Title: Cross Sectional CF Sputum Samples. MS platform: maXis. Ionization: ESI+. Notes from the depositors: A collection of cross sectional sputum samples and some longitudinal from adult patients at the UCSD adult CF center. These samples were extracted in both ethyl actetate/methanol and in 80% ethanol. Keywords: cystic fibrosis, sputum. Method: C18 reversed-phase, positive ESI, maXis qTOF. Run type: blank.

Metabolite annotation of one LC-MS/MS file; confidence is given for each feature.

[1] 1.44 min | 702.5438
93.0711 ... 115
107.0845 ... 131 [C8H11+]
109.0996 ... 111
129.0992 ... 131
177.1750 ... 153
184.0733 ... 999
185.0794 ... 258
188.1216 ... 129
231.0943 ... 135
245.0736 ... 119
247.8792 ... 131
258.1873 ... 105
267.2832 ... 111
279.2719 ... 218
300.1057 ... 113
312.2692 ... 133 [C22H34N+]
339.2885 ... 693 [C21H39O3+]
340.2911 ... 228
416.2498 ... 133
438.2951 ... 105 [C21H45NO6P+]
491.9776 ... 131
562.5106 ... 129
Result: Tentative composition C39H77NO7P+. Class: Glycerophospholipids. Confidence 0.81.

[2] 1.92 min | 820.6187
111.1104 ... 116
184.0721 ... 999
184.1108 ... 129
320.1060 ... 124
463.2260 ... 116
559.5222 ... 118
575.2319 ... 122
747.5109 ... 169
757.5198 ... 186
758.5171 ... 122
761.4399 ... 118
763.5862 ... 120 [C45H82NO6P+•]
764.5627 ... 118 [C44H79NO7P+ loss of C4H8]
765.5799 ... 137 [C45H82O7P+ loss of C3H5N]
782.8499 ... 131
816.5827 ... 251
817.5879 ... 380
817.6758 ... 257
818.5102 ... 167
818.6006 ... 555
818.7149 ... 146
820.6135 ... 298 [precursor]
Result: Lipid: PC O-40:6 (C48H86NO7P, [M+H]+).

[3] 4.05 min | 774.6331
53.0443 ... 73
95.0822 ... 74
97.1009 ... 89 [C7H13+]
112.9642 ... 62
164.0094 ... 100
164.9903 ... 70
176.8102 ... 69
184.0740 ... 999
184.1046 ... 148
185.0762 ... 137
196.0088 ... 66
233.0286 ... 60
344.0138 ... 65
398.9337 ... 63
429.9313 ... 64
571.4592 ... 72
576.5104 ... 62 [C33H71NO4P+]
611.5556 ... 112
653.5419 ... 62
772.3454 ... 64
772.5139 ... 185
772.6017 ... 67
Result: Level 3: PC O-36:1 | C44H88NO7P | [M+H]+.

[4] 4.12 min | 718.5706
67.9044 ... 114
124.9990 ... 141 [C2H6O4P+]
128.0669 ... 130
180.1404 ... 147
184.0730 ... 999
186.0742 ... 103
190.0149 ... 122
195.0025 ... 118
196.0588 ... 147
204.1543 ... 111
208.8879 ... 126
216.9221 ... 145
242.8940 ... 107
244.1068 ... 116
284.2693 ... 128
313.1940 ... 107
315.9688 ... 105
427.7576 ... 111
431.7509 ... 149
494.5607 ... 118
495.1135 ... 133
655.4692 ... 111
Result: Level 3: PC O-32:1 | C40H80NO7P | [M+H]+.
